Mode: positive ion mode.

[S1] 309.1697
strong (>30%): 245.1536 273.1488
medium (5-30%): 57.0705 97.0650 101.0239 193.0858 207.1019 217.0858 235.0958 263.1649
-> The ion is C17H25O5+. Confidence 0.99. Elutes at 597 s.
Fragment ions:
57.0705: C4H9+
97.0650: C6H9O+
101.0239: C4H5O3+
193.0858: C11H13O3+
207.1019: C12H15O3+
245.1536: C16H21O2+ (CH2O2 + H2O lost)
263.1649: C16H23O3+ (CH2O2 lost)
273.1488: C17H21O3+ (2 H2O lost)

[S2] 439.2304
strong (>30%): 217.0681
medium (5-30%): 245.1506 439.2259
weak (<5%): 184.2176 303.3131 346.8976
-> No annotation. Elutes at 546 s.

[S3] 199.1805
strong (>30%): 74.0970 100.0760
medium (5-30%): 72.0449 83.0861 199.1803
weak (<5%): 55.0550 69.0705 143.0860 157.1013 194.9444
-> Likely formula C11H22N2O ([M+H]+, ion C11H23N2O+). Confidence 0.96. Elutes at 587 s.
Candidates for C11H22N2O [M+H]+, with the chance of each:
3-cyclohexyl-1,1-diethylurea, CCN(CC)C(=O)NC1CCCCC1 0.20
not listed 0.80
Fragment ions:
72.0449: C3H6NO+
74.0970: C4H12N+
83.0861: C6H11+
100.0760: C5H10NO+ (C6H13N lost)
199.1803: C11H23N2O+ (precursor)

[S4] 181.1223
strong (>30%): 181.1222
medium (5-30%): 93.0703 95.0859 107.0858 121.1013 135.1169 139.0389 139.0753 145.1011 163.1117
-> C11H16O2, seen as [M+H]+. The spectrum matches Dihydroactinidiolide, CC1(C)CCCC2(C)OC(=O)C=C12 (MSI level 2). Elutes at 544 s.
Fragment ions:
93.0703: C7H9+ (C4H8O2 lost)
95.0859: C7H11+ (C4H6O2 lost)
107.0858: C8H11+ (C3H6O2 lost)
121.1013: C9H13+ (C2H4O2 lost)
135.1169: C10H15+ (CH2O2 lost)
139.0753: C8H11O2+ (C3H6 lost)
145.1011: C11H13+ (2 H2O lost)
163.1117: C11H15O+ (H2O lost)
181.1222: C11H17O2+ (precursor)

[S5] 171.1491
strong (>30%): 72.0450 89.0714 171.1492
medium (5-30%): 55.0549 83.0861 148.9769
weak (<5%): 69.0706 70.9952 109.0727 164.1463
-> Likely formula C9H18N2O ([M+H]+, ion C9H19N2O+). Confidence 0.91. Elutes at 574 s.
Candidates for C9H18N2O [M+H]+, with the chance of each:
3-Cyclohexyl-1,1-dimethylurea, CN(C)C(=O)NC1CCCCC1 0.28
not listed 0.72
Fragment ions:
55.0549: C4H7+
72.0450: C3H6NO+ (C6H13N lost)
83.0861: C6H11+ (C3H8N2O lost)
89.0714: C3H9N2O+ (C6H10 lost)
171.1492: C9H19N2O+ (precursor)

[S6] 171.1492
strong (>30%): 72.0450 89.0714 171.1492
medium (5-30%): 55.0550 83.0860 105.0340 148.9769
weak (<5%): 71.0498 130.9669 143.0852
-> Likely formula C9H18N2O ([M+H]+, ion C9H19N2O+). Confidence 0.90. Elutes at 553 s.
Candidates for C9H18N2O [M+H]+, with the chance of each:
3-Cyclohexyl-1,1-dimethylurea, CN(C)C(=O)NC1CCCCC1 0.28
not listed 0.72
Fragment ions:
55.0550: C4H7+
72.0450: C3H6NO+ (C6H13N lost)
83.0860: C6H11+ (C3H8N2O lost)
89.0714: C3H9N2O+ (C6H10 lost)
171.1492: C9H19N2O+ (precursor)

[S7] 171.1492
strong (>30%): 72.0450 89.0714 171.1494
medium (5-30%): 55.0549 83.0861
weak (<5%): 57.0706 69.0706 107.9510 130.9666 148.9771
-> Likely formula C9H18N2O ([M+H]+, ion C9H19N2O+). Confidence 0.90. Elutes at 580 s.
Candidates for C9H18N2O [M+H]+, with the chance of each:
3-Cyclohexyl-1,1-dimethylurea, CN(C)C(=O)NC1CCCCC1 0.28
not listed 0.72
Fragment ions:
55.0549: C4H7+
72.0450: C3H6NO+ (C6H13N lost)
83.0861: C6H11+ (C3H8N2O lost)
89.0714: C3H9N2O+ (C6H10 lost)
171.1494: C9H19N2O+ (precursor)

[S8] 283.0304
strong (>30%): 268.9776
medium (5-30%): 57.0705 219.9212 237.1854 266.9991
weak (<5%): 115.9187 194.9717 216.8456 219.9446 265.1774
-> Not annotated. Elutes at 591 s.

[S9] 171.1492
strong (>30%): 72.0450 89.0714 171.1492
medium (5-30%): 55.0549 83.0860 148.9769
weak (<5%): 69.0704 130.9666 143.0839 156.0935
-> Likely formula C9H18N2O ([M+H]+, ion C9H19N2O+). Confidence 0.90. Elutes at 547 s.
Candidates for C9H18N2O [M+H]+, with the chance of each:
3-Cyclohexyl-1,1-dimethylurea, CN(C)C(=O)NC1CCCCC1 0.28
not listed 0.72
Fragment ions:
55.0549: C4H7+
72.0450: C3H6NO+ (C6H13N lost)
83.0860: C6H11+ (C3H8N2O lost)
89.0714: C3H9N2O+ (C6H10 lost)
171.1492: C9H19N2O+ (precursor)

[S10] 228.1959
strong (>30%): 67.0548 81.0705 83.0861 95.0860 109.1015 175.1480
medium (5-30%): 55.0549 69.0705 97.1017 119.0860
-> The ion is C13H26NO2+. Confidence 1.00. Elutes at 552 s.
Fragment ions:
55.0549: C4H7+
67.0548: C5H7+
69.0705: C5H9+
81.0705: C6H9+
83.0861: C6H11+
95.0860: C7H11+
97.1017: C7H13+
109.1015: C8H13+
119.0860: C9H11+
175.1480: C13H19+ (2 H2O + NH3 lost)

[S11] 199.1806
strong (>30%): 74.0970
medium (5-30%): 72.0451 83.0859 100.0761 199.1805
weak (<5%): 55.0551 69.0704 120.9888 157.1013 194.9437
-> Likely formula C11H22N2O ([M+H]+, ion C11H23N2O+). Confidence 0.96. Elutes at 577 s.
Candidates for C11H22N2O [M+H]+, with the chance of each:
3-cyclohexyl-1,1-diethylurea, CCN(CC)C(=O)NC1CCCCC1 0.20
not listed 0.80
Fragment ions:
72.0451: C3H6NO+
74.0970: C4H12N+
83.0859: C6H11+
100.0761: C5H10NO+ (C6H13N lost)
199.1805: C11H23N2O+ (precursor)

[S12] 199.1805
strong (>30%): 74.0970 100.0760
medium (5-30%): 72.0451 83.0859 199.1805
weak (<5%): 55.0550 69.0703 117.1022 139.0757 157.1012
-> Likely formula C11H22N2O ([M+H]+, ion C11H23N2O+). Class: Organic carbonic acids and derivatives. Confidence 0.96. Elutes at 582 s.
Candidates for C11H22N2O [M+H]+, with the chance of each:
3-cyclohexyl-1,1-diethylurea, CCN(CC)C(=O)NC1CCCCC1 0.20
not listed 0.80
Fragment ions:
72.0451: C3H6NO+
74.0970: C4H12N+
83.0859: C6H11+
100.0760: C5H10NO+ (C6H13N lost)
199.1805: C11H23N2O+ (precursor)

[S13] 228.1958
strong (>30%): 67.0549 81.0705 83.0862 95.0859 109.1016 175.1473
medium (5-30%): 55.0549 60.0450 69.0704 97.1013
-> The ion is C13H26NO2+. Confidence 1.00. Elutes at 568 s.
Fragment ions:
55.0549: C4H7+
60.0450: C2H6NO+
67.0549: C5H7+
69.0704: C5H9+
81.0705: C6H9+
83.0862: C6H11+
95.0859: C7H11+
97.1013: C7H13+
109.1016: C8H13+

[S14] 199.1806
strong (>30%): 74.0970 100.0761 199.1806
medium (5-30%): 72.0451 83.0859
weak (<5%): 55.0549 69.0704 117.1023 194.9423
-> Likely formula C11H22N2O ([M+H]+, ion C11H23N2O+). Confidence 0.96. Elutes at 538 s.
Candidates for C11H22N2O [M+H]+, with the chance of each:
3-cyclohexyl-1,1-diethylurea, CCN(CC)C(=O)NC1CCCCC1 0.20
not listed 0.80
Fragment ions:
72.0451: C3H6NO+
74.0970: C4H12N+
83.0859: C6H11+
100.0761: C5H10NO+ (C6H13N lost)
199.1806: C11H23N2O+ (precursor)

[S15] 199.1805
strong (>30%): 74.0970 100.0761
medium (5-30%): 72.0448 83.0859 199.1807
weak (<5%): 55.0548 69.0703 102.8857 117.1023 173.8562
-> Likely formula C11H22N2O ([M+H]+, ion C11H23N2O+). Confidence 0.96. Elutes at 593 s.
Candidates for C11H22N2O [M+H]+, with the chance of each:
3-cyclohexyl-1,1-diethylurea, CCN(CC)C(=O)NC1CCCCC1 0.20
not listed 0.80
Fragment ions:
72.0448: C3H6NO+
74.0970: C4H12N+
83.0859: C6H11+
100.0761: C5H10NO+ (C6H13N lost)
199.1807: C11H23N2O+ (precursor)

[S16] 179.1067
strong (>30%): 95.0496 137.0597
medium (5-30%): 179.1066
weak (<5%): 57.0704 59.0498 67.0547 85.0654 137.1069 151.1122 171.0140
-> The ion is C11H15O2+. Confidence 1.00. Elutes at 547 s.
Fragment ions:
57.0704: C4H9+
95.0496: C6H7O+ (C5H8O lost)
137.0597: C8H9O2+ (C3H6 lost)
151.1122: C10H15O+ (CO lost)
179.1066: C11H15O2+ (precursor)

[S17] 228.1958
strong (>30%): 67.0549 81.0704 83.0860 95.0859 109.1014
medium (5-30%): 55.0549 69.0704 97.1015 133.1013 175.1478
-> The ion is C13H26NO2+. Confidence 1.00. Elutes at 563 s.
Fragment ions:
55.0549: C4H7+
67.0549: C5H7+
69.0704: C5H9+
81.0704: C6H9+
83.0860: C6H11+
95.0859: C7H11+
97.1015: C7H13+
109.1014: C8H13+
133.1013: C10H13+ (C3H13NO2 lost)
175.1478: C13H19+ (2 H2O + NH3 lost)

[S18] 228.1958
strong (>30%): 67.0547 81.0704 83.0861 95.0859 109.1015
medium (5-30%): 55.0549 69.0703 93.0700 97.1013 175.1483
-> The ion is C13H26NO2+. Confidence 1.00. Elutes at 547 s.
Fragment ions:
55.0549: C4H7+
67.0547: C5H7+
69.0703: C5H9+
81.0704: C6H9+
83.0861: C6H11+
93.0700: C7H9+
95.0859: C7H11+
97.1013: C7H13+
109.1015: C8H13+
175.1483: C13H19+ (2 H2O + NH3 lost)

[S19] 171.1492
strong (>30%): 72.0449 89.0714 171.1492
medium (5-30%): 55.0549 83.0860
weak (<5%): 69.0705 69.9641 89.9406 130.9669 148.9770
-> Likely formula C9H18N2O ([M+H]+, ion C9H19N2O+). Confidence 0.91. Elutes at 558 s.
Candidates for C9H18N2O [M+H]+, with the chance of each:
3-Cyclohexyl-1,1-dimethylurea, CN(C)C(=O)NC1CCCCC1 0.28
not listed 0.72
Fragment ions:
55.0549: C4H7+
72.0449: C3H6NO+ (C6H13N lost)
83.0860: C6H11+ (C3H8N2O lost)
89.0714: C3H9N2O+ (C6H10 lost)
171.1492: C9H19N2O+ (precursor)

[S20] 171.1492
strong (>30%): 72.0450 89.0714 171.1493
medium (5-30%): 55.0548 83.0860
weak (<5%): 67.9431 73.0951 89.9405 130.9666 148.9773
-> Likely formula C9H18N2O ([M+H]+, ion C9H19N2O+). Confidence 0.91. Elutes at 563 s.
Candidates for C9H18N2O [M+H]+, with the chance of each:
3-Cyclohexyl-1,1-dimethylurea, CN(C)C(=O)NC1CCCCC1 0.28
not listed 0.72
Fragment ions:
55.0548: C4H7+
72.0450: C3H6NO+ (C6H13N lost)
83.0860: C6H11+ (C3H8N2O lost)
89.0714: C3H9N2O+ (C6H10 lost)
171.1493: C9H19N2O+ (precursor)

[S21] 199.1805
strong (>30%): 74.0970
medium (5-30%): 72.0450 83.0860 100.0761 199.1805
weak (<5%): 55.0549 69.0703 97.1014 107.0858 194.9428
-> Likely formula C11H22N2O ([M+H]+, ion C11H23N2O+). Class: Organic carbonic acids and derivatives. Confidence 0.96. Elutes at 548 s.
Candidates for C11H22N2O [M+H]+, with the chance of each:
3-cyclohexyl-1,1-diethylurea, CCN(CC)C(=O)NC1CCCCC1 0.20
not listed 0.80
Fragment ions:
55.0549: C4H7+
72.0450: C3H6NO+
74.0970: C4H12N+
83.0860: C6H11+
100.0761: C5H10NO+ (C6H13N lost)
199.1805: C11H23N2O+ (precursor)

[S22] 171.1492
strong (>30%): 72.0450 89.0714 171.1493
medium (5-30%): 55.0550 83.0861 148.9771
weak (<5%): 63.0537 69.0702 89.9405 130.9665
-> Likely formula C9H18N2O ([M+H]+, ion C9H19N2O+). Confidence 0.91. Elutes at 601 s.
Candidates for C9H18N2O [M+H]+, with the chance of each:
3-Cyclohexyl-1,1-dimethylurea, CN(C)C(=O)NC1CCCCC1 0.28
not listed 0.72
Fragment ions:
55.0550: C4H7+
72.0450: C3H6NO+ (C6H13N lost)
83.0861: C6H11+ (C3H8N2O lost)
89.0714: C3H9N2O+ (C6H10 lost)
171.1493: C9H19N2O+ (precursor)

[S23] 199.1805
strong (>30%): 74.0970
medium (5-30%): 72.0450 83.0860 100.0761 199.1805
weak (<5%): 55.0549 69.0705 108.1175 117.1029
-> Likely formula C11H22N2O ([M+H]+, ion C11H23N2O+). Confidence 0.96. Elutes at 605 s.
Candidates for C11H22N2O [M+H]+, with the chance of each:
3-cyclohexyl-1,1-diethylurea, CCN(CC)C(=O)NC1CCCCC1 0.20
not listed 0.80
Fragment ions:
72.0450: C3H6NO+
74.0970: C4H12N+
83.0860: C6H11+
100.0761: C5H10NO+ (C6H13N lost)
199.1805: C11H23N2O+ (precursor)

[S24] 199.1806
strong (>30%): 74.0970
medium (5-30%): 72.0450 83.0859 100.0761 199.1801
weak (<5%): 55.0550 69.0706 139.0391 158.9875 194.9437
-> Likely formula C11H22N2O ([M+H]+, ion C11H23N2O+). Confidence 0.96. Elutes at 543 s.
Candidates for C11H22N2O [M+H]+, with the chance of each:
3-cyclohexyl-1,1-diethylurea, CCN(CC)C(=O)NC1CCCCC1 0.20
not listed 0.80
Fragment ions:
72.0450: C3H6NO+
74.0970: C4H12N+
83.0859: C6H11+
100.0761: C5H10NO+ (C6H13N lost)
199.1801: C11H23N2O+ (precursor)

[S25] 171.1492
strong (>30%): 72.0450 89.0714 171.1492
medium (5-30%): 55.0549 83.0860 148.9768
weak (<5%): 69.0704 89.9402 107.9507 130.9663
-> Likely formula C9H18N2O ([M+H]+, ion C9H19N2O+). Confidence 0.90. Elutes at 569 s.
Candidates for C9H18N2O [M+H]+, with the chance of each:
3-Cyclohexyl-1,1-dimethylurea, CN(C)C(=O)NC1CCCCC1 0.28
not listed 0.72
Fragment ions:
55.0549: C4H7+
72.0450: C3H6NO+ (C6H13N lost)
83.0860: C6H11+ (C3H8N2O lost)
89.0714: C3H9N2O+ (C6H10 lost)
171.1492: C9H19N2O+ (precursor)

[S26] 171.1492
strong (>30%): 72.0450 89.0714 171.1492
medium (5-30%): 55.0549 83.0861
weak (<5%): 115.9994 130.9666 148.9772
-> Likely formula C9H18N2O ([M+H]+, ion C9H19N2O+). Confidence 0.91. Elutes at 541 s.
Candidates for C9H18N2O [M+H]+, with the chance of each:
3-Cyclohexyl-1,1-dimethylurea, CN(C)C(=O)NC1CCCCC1 0.28
not listed 0.72
Fragment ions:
55.0549: C4H7+
72.0450: C3H6NO+ (C6H13N lost)
83.0861: C6H11+ (C3H8N2O lost)
89.0714: C3H9N2O+ (C6H10 lost)
171.1492: C9H19N2O+ (precursor)

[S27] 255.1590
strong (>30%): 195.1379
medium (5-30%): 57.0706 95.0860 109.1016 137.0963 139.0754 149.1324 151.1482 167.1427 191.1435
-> Likely formula C14H22O4 ([M+H]+, ion C14H23O4+). Confidence 0.90. Elutes at 585 s.
Fragment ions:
57.0706: C4H9+
95.0860: C7H11+
109.1016: C8H13+
137.0963: C9H13O+
139.0754: C8H11O2+
149.1324: C11H17+
151.1482: C11H19+
167.1427: C11H19O+ (C3H4O3 lost)
191.1435: C13H19O+ (CH2O2 + H2O lost)
195.1379: C12H19O2+ (C2H4O2 lost)

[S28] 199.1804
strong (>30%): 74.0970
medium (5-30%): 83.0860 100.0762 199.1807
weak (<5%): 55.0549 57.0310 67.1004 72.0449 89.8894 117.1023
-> Likely formula C11H22N2O ([M+H]+, ion C11H23N2O+). Confidence 0.96. Elutes at 599 s.
Candidates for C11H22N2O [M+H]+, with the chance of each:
3-cyclohexyl-1,1-diethylurea, CCN(CC)C(=O)NC1CCCCC1 0.20
not listed 0.80
Fragment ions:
72.0449: C3H6NO+
74.0970: C4H12N+
83.0860: C6H11+
100.0762: C5H10NO+ (C6H13N lost)
199.1807: C11H23N2O+ (precursor)

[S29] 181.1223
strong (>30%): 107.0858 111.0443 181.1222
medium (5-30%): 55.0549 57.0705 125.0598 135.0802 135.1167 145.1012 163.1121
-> Likely formula C11H16O2 ([M+H]+, ion C11H17O2+). Confidence 0.84. Elutes at 558 s.
Fragment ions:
55.0549: C4H7+
57.0705: C4H9+
107.0858: C8H11+ (C3H6O2 lost)
111.0443: C6H7O2+ (C5H10 lost)
125.0598: C7H9O2+ (C4H8 lost)
135.0802: C9H11O+ (C2H6O lost)
135.1167: C10H15+ (CH2O2 lost)
145.1012: C11H13+ (2 H2O lost)
163.1121: C11H15O+ (H2O lost)
181.1222: C11H17O2+ (precursor)

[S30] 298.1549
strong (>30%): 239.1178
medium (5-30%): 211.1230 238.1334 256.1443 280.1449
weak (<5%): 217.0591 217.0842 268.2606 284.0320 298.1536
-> Likely formula C17H19N3O2 ([M+H]+, ion C17H20N3O2+). Confidence 0.93. Elutes at 568 s.
Fragment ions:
211.1230: C14H15N2+ (C3H5NO2 lost)
239.1178: C15H15N2O+ (C2H5NO lost)
256.1443: C15H18N3O+ (C2H2O lost)
280.1449: C17H18N3O+ (H2O lost)
298.1536: C17H20N3O2+ (precursor)

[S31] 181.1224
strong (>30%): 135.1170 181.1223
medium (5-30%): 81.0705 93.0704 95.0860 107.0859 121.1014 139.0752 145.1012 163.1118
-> Putatively Dihydroactinidiolide (C11H16O2, [M+H]+): CC1(C)CCCC2(C)OC(=O)C=C12. Elutes at 538 s.
Fragment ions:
81.0705: C6H9+
93.0704: C7H9+ (C4H8O2 lost)
95.0860: C7H11+ (C4H6O2 lost)
107.0859: C8H11+ (C3H6O2 lost)
121.1014: C9H13+ (C2H4O2 lost)
135.1170: C10H15+ (CH2O2 lost)
139.0752: C8H11O2+ (C3H6 lost)
145.1012: C11H13+ (2 H2O lost)
163.1118: C11H15O+ (H2O lost)
181.1223: C11H17O2+ (precursor)

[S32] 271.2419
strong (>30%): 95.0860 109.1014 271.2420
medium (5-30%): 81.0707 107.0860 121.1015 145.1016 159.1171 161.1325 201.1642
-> The ion is C20H31+. Confidence 1.00. Elutes at 598 s.
Fragment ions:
81.0707: C6H9+
95.0860: C7H11+
107.0860: C8H11+
109.1014: C8H13+
121.1015: C9H13+
145.1016: C11H13+
159.1171: C12H15+
161.1325: C12H17+
201.1642: C15H21+ (C5H10 lost)
271.2420: C20H31+ (precursor)

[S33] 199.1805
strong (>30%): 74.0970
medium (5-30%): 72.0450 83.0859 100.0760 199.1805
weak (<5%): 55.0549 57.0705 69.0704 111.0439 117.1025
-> Likely formula C11H22N2O ([M+H]+, ion C11H23N2O+). Confidence 0.96. Elutes at 560 s.
Candidates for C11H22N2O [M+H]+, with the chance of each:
3-cyclohexyl-1,1-diethylurea, CCN(CC)C(=O)NC1CCCCC1 0.20
not listed 0.80
Fragment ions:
72.0450: C3H6NO+
74.0970: C4H12N+
83.0859: C6H11+
100.0760: C5H10NO+ (C6H13N lost)
199.1805: C11H23N2O+ (precursor)

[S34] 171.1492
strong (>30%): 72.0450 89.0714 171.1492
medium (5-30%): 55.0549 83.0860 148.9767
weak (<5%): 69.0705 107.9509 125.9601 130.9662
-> Likely formula C9H18N2O ([M+H]+, ion C9H19N2O+). Confidence 0.90. Elutes at 595 s.
Candidates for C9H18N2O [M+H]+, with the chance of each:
3-Cyclohexyl-1,1-dimethylurea, CN(C)C(=O)NC1CCCCC1 0.28
not listed 0.72
Fragment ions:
55.0549: C4H7+
72.0450: C3H6NO+ (C6H13N lost)
83.0860: C6H11+ (C3H8N2O lost)
89.0714: C3H9N2O+ (C6H10 lost)
171.1492: C9H19N2O+ (precursor)

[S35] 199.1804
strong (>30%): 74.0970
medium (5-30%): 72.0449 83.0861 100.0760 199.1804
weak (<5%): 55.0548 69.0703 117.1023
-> Likely formula C11H22N2O ([M+H]+, ion C11H23N2O+). Confidence 0.96. Elutes at 571 s.
Candidates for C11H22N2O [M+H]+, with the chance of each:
3-cyclohexyl-1,1-diethylurea, CCN(CC)C(=O)NC1CCCCC1 0.20
not listed 0.80
Fragment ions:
72.0449: C3H6NO+
74.0970: C4H12N+
83.0861: C6H11+
100.0760: C5H10NO+ (C6H13N lost)
199.1804: C11H23N2O+ (precursor)

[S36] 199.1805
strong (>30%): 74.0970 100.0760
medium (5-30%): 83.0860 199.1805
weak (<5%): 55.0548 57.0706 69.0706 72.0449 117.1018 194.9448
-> Likely formula C11H22N2O ([M+H]+, ion C11H23N2O+). Class: Organic carbonic acids and derivatives. Confidence 0.96. Elutes at 566 s.
Candidates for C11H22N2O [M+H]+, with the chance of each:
3-cyclohexyl-1,1-diethylurea, CCN(CC)C(=O)NC1CCCCC1 0.20
not listed 0.80
Fragment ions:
72.0449: C3H6NO+
74.0970: C4H12N+
83.0860: C6H11+
100.0760: C5H10NO+ (C6H13N lost)
199.1805: C11H23N2O+ (precursor)

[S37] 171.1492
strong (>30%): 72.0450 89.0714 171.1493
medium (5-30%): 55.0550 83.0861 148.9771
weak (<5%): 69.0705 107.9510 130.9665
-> Likely formula C9H18N2O ([M+H]+, ion C9H19N2O+). Confidence 0.91. Elutes at 585 s.
Candidates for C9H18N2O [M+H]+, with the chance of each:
3-Cyclohexyl-1,1-dimethylurea, CN(C)C(=O)NC1CCCCC1 0.28
not listed 0.72
Fragment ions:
55.0550: C4H7+
72.0450: C3H6NO+ (C6H13N lost)
83.0861: C6H11+ (C3H8N2O lost)
89.0714: C3H9N2O+ (C6H10 lost)
171.1493: C9H19N2O+ (precursor)

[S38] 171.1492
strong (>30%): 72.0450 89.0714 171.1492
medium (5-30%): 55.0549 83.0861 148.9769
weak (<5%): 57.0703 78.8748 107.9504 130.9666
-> Likely formula C9H18N2O ([M+H]+, ion C9H19N2O+). Confidence 0.90. Elutes at 590 s.
Candidates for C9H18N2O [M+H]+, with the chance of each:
3-Cyclohexyl-1,1-dimethylurea, CN(C)C(=O)NC1CCCCC1 0.28
not listed 0.72
Fragment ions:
55.0549: C4H7+
72.0450: C3H6NO+ (C6H13N lost)
83.0861: C6H11+ (C3H8N2O lost)
89.0714: C3H9N2O+ (C6H10 lost)
171.1492: C9H19N2O+ (precursor)

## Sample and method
Sample origin: Desmonostoc sp. PCC 7906
Acquired on: Q Exactive HF
Sample: extract: solid-phase extraction of supernatant; method: C18 reverse phase, positive ESI, Q Exactive HF; material: culture supernatant (SPE)
Project: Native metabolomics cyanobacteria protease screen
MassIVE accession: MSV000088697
